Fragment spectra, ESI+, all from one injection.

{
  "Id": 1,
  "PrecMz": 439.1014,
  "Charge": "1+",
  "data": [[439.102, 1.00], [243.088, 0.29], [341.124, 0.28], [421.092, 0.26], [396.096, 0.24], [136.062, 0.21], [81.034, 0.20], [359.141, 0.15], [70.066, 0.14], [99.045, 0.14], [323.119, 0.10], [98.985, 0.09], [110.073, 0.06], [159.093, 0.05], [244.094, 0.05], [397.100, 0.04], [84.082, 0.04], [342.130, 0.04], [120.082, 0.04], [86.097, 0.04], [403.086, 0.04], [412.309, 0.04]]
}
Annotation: The ion is C17H20N4O8P+. Likely class: Pteridines and derivatives. Estimated probability 0.99. Observed at 110 s.
Peak formulas, by exact mass: 439.102 C17H20N4O8P+ precursor; 421.092 C17H18N4O7P+ loss of H2O; 396.096 C16H19N3O7P+ loss of HNCO; 341.124 C17H17N4O4+ loss of H3PO4; 120.082 C8H10N+; 99.045 C5H7O2+; 86.097 C5H12N+; 84.082 C5H10N+; 81.034 C5H5O+; 70.066 C4H8N+

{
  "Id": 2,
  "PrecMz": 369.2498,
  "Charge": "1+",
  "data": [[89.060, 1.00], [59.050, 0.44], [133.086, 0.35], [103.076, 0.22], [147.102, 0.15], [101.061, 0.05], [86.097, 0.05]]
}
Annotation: Ion C17H37O8+, likely [M+H]+ of C17H36O8; structure open. Likely class: Organooxygen compounds. Estimated probability 0.98. Observed at 154 s.
Peak formulas, by exact mass: 147.102 C7H15O3+; 133.086 C6H13O3+; 103.076 C5H11O2+; 101.061 C5H9O2+; 89.060 C4H9O2+; 59.050 C3H7O+

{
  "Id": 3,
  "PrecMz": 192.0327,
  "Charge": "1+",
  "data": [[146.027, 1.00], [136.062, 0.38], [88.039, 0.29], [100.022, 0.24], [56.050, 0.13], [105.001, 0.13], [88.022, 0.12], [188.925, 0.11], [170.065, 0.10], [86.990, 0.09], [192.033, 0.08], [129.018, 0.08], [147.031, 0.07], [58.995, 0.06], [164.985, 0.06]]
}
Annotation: Ion C6H10NO4S+, likely [M+H]+ of C6H9NO4S; structure open. Likely class: Carboxylic acids and derivatives. Estimated probability 0.95. Observed at 24 s.
Peak formulas, by exact mass: 192.033 C6H10NO4S+ precursor; 146.027 C5H8NO2S+ loss of CH2O2; 129.018 C5H5O4+ loss of CH5NS; 105.001 C3H5O2S+ loss of C3H5NO2; 100.022 C4H6NS+ loss of C2H4O4; 88.039 C3H6NO2+ loss of C3H4O2S; 88.022 C3H6NS+ loss of C3H4O4; 86.990 C3H3OS+ loss of C3H7NO3; 58.995 C2H3S+ loss of C4H7NO4; 56.050 C3H6N+ loss of C3H4O4S
Ranked candidates for C6H9NO4S [M+H]+: 2-methyl-1,3-thiazolidine-2,4-dicarboxylic acid, CC1(C(=O)O)NC(C(=O)O)CS1, p=26%; thiomorpholine-3,5-dicarboxylic acid, O=C(O)C1CSCC(C(=O)O)N1, p=12%; 2-(carboxymethyl)-1,3-thiazolidine-4-carboxylic acid, O=C(O)CC1NC(C(=O)O)CS1, p=10%; thiomorpholine-2,5-dicarboxylic acid, O=C(O)C1CSC(C(=O)O)CN1, p=7%; none of these, p=45%

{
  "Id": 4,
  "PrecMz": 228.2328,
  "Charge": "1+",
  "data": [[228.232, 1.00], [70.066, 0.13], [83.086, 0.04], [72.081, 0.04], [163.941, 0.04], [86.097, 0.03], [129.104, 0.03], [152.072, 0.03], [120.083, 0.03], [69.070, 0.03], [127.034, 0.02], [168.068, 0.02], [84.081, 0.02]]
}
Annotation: The ion is C14H30NO+. Estimated probability 0.94. Observed at 99 s.
Peak formulas, by exact mass: 228.232 C14H30NO+ precursor; 86.097 C5H12N+ loss of C9H18O; 84.081 C5H10N+ loss of C9H20O; 83.086 C6H11+ loss of C8H19NO; 72.081 C4H10N+ loss of C10H20O; 70.066 C4H8N+ loss of C10H22O; 69.070 C5H9+ loss of C9H21NO

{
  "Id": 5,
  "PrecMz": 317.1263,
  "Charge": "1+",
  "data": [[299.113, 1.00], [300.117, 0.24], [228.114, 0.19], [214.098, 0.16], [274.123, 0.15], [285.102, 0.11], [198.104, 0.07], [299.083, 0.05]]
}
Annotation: Ion C15H17N4O4+, likely [M+H]+ of C15H16N4O4; structure open. Likely class: Pteridines and derivatives. Estimated probability 0.93. Observed at 153 s.
Peak formulas, by exact mass: 299.113 C15H15N4O3+ loss of H2O; 228.114 C13H14N3O+ loss of C2H3NO3; 214.098 C12H12N3O+ loss of C3H5NO3

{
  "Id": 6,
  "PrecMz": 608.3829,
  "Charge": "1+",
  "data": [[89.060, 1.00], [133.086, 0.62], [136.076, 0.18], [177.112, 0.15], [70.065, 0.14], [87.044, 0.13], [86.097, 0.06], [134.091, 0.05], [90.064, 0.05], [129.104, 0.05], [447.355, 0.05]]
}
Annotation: The ion is C26H58NO14+. Likely class: Organooxygen compounds. Estimated probability 0.99. Observed at 153 s.
Peak formulas, by exact mass: 177.112 C8H17O4+; 133.086 C6H13O3+; 89.060 C4H9O2+; 87.044 C4H7O2+

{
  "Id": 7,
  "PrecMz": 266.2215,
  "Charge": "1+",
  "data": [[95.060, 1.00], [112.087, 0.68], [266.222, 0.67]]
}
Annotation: Ion C15H28N3O+, likely [M+H]+ of C15H27N3O; structure open. Likely class: Fatty Acyls. Estimated probability 1.00. Observed at 218 s.
Peak formulas, by exact mass: 266.222 C15H28N3O+ precursor; 112.087 C5H10N3+ loss of C10H18O; 95.060 C5H7N2+ loss of C10H21NO

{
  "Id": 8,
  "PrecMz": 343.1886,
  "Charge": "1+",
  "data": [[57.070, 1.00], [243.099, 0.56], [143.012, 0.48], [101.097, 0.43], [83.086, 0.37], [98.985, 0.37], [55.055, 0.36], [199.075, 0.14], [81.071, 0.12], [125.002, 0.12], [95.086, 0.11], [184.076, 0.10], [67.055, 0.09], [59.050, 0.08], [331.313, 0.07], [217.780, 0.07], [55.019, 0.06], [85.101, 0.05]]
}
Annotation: Ion C14H32O7P+, likely [M+H]+ of C14H31O7P; structure open. Likely class: Organic phosphoric acids and derivatives. Estimated probability 0.94. Observed at 249 s.
Peak formulas, by exact mass: 243.099 C8H20O6P+ loss of C6H12O; 101.097 C6H13O+; 98.985 H4O4P+; 95.086 C7H11+; 85.101 C6H13+; 83.086 C6H11+; 81.071 C6H9+; 67.055 C5H7+; 59.050 C3H7O+; 57.070 C4H9+; 55.055 C4H7+; 55.019 C3H3O+
Ranked candidates for C14H31O7P [M+H]+: bis(2-butoxyethyl) 2-hydroxyethyl phosphate, CCCCOCCOP(=O)(OCCO)OCCOCCCC, p=30%; CCCCOCCOCCOP(=O)(O)OCCOCCCC (in silico), p=11%; none of these, p=59%

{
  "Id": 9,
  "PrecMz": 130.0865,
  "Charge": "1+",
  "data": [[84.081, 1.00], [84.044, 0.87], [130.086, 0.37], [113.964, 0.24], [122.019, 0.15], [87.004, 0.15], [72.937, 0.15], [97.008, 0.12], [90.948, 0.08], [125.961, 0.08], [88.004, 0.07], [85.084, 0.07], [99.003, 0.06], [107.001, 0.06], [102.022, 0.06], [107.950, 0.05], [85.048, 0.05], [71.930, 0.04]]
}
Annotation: Ion C6H12NO2+, likely [M+H]+ of C6H11NO2; structure open. Estimated probability 0.92. Observed at 16 s.
Peak formulas, by exact mass: 130.086 C6H12NO2+ precursor; 84.081 C5H10N+ loss of CH2O2; 84.044 C4H6NO+ loss of C2H6O
Ranked candidates for C6H11NO2 [M+H]+: Pipecolic acid, O=C(O)C1CCCCN1, p=33%; N-Methyl-L-proline, CN1CCCC1C(=O)O, p=4%; 4-Methyl-2-pyroolidine carboxylic acid, CC1CNC(C(=O)O)C1, p=4%; none of these, p=59%

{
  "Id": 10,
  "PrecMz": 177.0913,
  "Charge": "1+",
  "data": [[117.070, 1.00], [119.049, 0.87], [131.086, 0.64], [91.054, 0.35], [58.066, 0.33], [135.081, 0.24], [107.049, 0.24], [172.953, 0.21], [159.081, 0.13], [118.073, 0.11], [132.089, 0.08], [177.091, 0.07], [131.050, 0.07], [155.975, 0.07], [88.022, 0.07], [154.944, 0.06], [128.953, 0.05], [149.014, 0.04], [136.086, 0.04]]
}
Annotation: Ion C11H13O2+, likely [M+H]+ of C11H12O2; structure open. Estimated probability 0.93. Observed at 155 s.
Peak formulas, by exact mass: 177.091 C11H13O2+ precursor; 159.081 C11H11O+ loss of H2O; 135.081 C9H11O+ loss of C2H2O; 131.086 C10H11+ loss of CH2O2; 131.050 C9H7O+ loss of C2H6O; 119.049 C8H7O+ loss of C3H6O; 117.070 C9H9+ loss of C2H4O2; 107.049 C7H7O+ loss of C4H6O; 91.054 C7H7+ loss of C4H6O2

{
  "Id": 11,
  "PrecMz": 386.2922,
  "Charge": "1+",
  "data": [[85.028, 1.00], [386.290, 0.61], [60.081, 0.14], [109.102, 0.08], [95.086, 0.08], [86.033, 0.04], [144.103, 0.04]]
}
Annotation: Fragments are those of a acylcarnitine. Mass fits CAR 14:1;O, C21H39NO5, as [M+H]+. The places of the oxygens and of any double bond are not determined. Observed at 259 s.
Peak formulas, by exact mass: 386.290 C21H40NO5+ precursor; 109.102 C8H13+; 95.086 C7H11+; 85.028 C4H5O2+; 60.081 C3H10N+

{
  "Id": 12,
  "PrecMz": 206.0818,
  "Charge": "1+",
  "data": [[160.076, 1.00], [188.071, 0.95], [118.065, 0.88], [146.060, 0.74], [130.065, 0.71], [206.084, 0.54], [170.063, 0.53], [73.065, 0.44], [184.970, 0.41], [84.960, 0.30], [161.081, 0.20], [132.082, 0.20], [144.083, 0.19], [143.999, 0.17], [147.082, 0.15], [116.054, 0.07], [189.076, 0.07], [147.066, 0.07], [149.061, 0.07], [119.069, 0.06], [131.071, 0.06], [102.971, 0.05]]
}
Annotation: [M+H]+ of C11H11NO3. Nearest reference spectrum Indolelactic acid, O=C(O)C(O)Cc1c[nH]c2ccccc12; the fit is partial, so an isomer is as likely. Belongs to Indoles and derivatives. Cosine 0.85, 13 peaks. Observed at 152 s.
Peak formulas, by exact mass: 188.071 C11H10NO2+ loss of H2O; 160.076 C10H10NO+ loss of CH2O2; 146.060 C9H8NO+ loss of C2H4O2; 130.065 C9H8N+ loss of C2H4O3; 118.065 C8H8N+ loss of C3H4O3

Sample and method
Organism: Mus musculus
Mass spectrometer: Q-Exactive
Preparation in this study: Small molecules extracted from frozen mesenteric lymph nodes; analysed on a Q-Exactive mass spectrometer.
Treatment: IHH exposure in chamber
Time: 6 weeks
Material: mesenteric lymph node
Latitude and longitude as deposited: 32.84 N, 117.26 W
Medium: high-fat diet
Genotype: LDLR knockout
Project: Mouse Mesenteric Lymph Node Metabolites
MassIVE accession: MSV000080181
